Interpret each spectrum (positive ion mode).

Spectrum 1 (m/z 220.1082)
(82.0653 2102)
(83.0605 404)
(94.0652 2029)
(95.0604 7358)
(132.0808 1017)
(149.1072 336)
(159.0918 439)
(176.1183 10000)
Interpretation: C11H14N3O2+; most likely C11H13N3O2 as [M+H]+. No structure assigned. Observed at 27 s.
Annotated peaks: 82.0653 C5H8N+; 83.0605 C4H7N2+; 94.0652 C6H8N+; 95.0604 C5H7N2+; 132.0808 C9H10N+; 159.0918 C10H11N2+; 176.1183 C10H14N3+

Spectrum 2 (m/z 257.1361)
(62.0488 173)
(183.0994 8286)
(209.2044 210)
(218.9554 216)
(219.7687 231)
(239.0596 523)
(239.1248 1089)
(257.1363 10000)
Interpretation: C11H22NaO5+; most likely C11H22O5 as [M+Na]+. No structure assigned. Observed at 77 s.
Annotated peaks: 183.0994 C8H16NaO3+; 239.1248 C11H20NaO4+; 257.1363 C11H22NaO5+ precursor

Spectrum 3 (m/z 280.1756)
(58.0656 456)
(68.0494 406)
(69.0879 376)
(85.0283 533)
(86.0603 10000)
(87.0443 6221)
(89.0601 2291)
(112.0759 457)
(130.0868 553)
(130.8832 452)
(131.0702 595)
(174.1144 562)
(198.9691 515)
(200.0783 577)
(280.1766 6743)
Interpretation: Ion formula C12H26NO6+; adduct and structure open. Observed at 52 s.
Annotated peaks: 58.0656 C3H8N+; 68.0494 C4H6N+; 85.0283 C4H5O2+; 86.0603 C4H8NO+; 87.0443 C4H7O2+; 89.0601 C4H9O2+; 112.0759 C6H10NO+; 130.0868 C6H12NO2+; 131.0702 C6H11O3+; 280.1766 C12H26NO6+ precursor

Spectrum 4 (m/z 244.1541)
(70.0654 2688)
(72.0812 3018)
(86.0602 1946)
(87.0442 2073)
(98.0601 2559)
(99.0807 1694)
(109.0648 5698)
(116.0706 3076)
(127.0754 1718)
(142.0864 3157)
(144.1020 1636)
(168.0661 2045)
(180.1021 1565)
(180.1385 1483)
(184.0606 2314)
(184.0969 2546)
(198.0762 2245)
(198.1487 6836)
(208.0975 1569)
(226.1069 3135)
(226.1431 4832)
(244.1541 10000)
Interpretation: Ion formula C12H22NO4+; adduct and structure open. Observed at 31 s.
Annotated peaks: 70.0654 C4H8N+; 72.0812 C4H10N+; 86.0602 C4H8NO+; 87.0442 C4H7O2+; 98.0601 C5H8NO+; 99.0807 C6H11O+; 109.0648 C7H9O+; 116.0706 C5H10NO2+; 127.0754 C7H11O2+; 142.0864 C7H12NO2+; 144.1020 C7H14NO2+; 180.1021 C10H14NO2+; 180.1385 C11H18NO+; 184.0969 C9H14NO3+; 198.1487 C11H20NO2+; 226.1431 C12H20NO3+; 244.1541 C12H22NO4+ precursor

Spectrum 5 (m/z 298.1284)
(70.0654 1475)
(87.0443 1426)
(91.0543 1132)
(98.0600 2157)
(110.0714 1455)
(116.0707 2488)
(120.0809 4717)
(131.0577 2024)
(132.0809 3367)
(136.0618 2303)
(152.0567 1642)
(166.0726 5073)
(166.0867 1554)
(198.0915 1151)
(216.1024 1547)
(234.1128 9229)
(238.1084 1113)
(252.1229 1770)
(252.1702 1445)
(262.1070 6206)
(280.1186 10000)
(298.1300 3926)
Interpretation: C14H20NO6+; most likely C14H19NO6 as [M+H]+. No structure assigned. Likely class: Carboxylic acids and derivatives. Observed at 30 s.
Annotated peaks: 70.0654 C4H8N+; 87.0443 C4H7O2+; 91.0543 C7H7+; 98.0600 C5H8NO+; 116.0707 C5H10NO2+; 120.0809 C8H10N+; 132.0809 C9H10N+; 166.0867 C9H12NO2+; 198.0915 C13H12NO+; 216.1024 C13H14NO2+; 234.1128 C13H16NO3+; 238.1084 C12H16NO4+; 252.1229 C13H18NO4+; 262.1070 C14H16NO4+; 280.1186 C14H18NO5+; 298.1300 C14H20NO6+ precursor
Possible structures for C14H19NO6 [M+H]+ (probability): O=C(O)C(Cc1ccccc1)NCC(=O)C(O)C(O)CO (0.17); O=C(O)C(Cc1ccccc1)NCC1(O)OCC(O)C1O (0.14); none of these (0.69)

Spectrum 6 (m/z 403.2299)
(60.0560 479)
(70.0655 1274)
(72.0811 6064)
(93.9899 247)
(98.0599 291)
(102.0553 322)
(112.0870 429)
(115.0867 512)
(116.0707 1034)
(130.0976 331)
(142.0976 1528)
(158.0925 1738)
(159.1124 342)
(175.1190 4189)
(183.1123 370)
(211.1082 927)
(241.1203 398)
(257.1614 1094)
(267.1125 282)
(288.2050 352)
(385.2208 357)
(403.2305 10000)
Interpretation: C16H31N6O6+; most likely C16H30N6O6 as [M+H]+. No structure assigned. Likely class: Polypeptides. Observed at 26 s.
Annotated peaks: 70.0655 C4H8N+; 72.0811 C4H10N+; 98.0599 C5H8NO+; 102.0553 C4H8NO2+; 112.0870 C5H10N3+; 115.0867 C5H11N2O+; 116.0707 C5H10NO2+; 130.0976 C5H12N3O+; 142.0976 C6H12N3O+; 158.0925 C6H12N3O2+; 159.1124 C7H15N2O2+; 175.1190 C6H15N4O2+; 183.1123 C9H15N2O2+; 211.1082 C10H15N2O3+; 257.1614 C11H21N4O3+; 385.2208 C16H29N6O5+; 403.2305 C16H31N6O6+ precursor

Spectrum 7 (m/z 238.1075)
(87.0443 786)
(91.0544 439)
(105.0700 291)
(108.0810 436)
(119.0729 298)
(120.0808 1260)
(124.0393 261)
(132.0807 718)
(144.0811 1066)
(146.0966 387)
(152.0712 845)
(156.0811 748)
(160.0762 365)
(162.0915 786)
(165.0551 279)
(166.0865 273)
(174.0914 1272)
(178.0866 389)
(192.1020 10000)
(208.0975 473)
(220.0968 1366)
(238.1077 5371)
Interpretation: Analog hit: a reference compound | O=C(O)C(Cc1ccccc1)NCC(O)CO | [M+H]+ | delta -2.0157 | -H2. (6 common, 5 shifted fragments) Likely C12H15NO4, observed as [M+H]+. Treat the relationship as a lead only. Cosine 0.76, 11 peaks. Observed at 29 s.
Annotated peaks: 91.0544 C7H7+; 105.0700 C8H9+; 120.0808 C8H10N+; 132.0807 C9H10N+; 144.0811 C10H10N+; 146.0966 C10H12N+; 156.0811 C11H10N+; 174.0914 C11H12NO+; 178.0866 C10H12NO2+; 192.1020 C11H14NO2+; 220.0968 C12H14NO3+; 238.1077 C12H16NO4+ precursor

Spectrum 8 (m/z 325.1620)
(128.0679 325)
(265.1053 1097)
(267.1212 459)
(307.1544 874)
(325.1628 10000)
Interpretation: Ion formula C15H26NaO6+; adduct and structure open. Observed at 72 s.
Annotated peaks: 265.1053 C12H18NaO5+; 267.1212 C12H20NaO5+; 325.1628 C15H26NaO6+ precursor
Possible structures for C15H26O6 [M+Na]+ (probability): CC(=O)CC1OCC(O)C(O)C1CC1OC1C(C)C(C)O (0.37); CC(=O)CC1OCC(CC2OC2C(C)C(C)O)C(O)C1O (0.07); none of these (0.56)

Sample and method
Organism: Homo sapiens
Acquired on: Q Exactive
Preparation in this study: Dry swabs extracted with ethanol-water or methanol-water, with sulfa drug internal standards; reverse-phase C18 LC-MS on Q Exactive, positive electrospray.
This injection: material: skin swab; extract: ethanol-water (1:1); time: day 2; method: C18 reverse phase, positive ESI, Q Exactive; clinical group: Staphylococcus aureus device infection; treatment: bacteriophage therapy with antibiotics
Project: Bacteriophage
MassIVE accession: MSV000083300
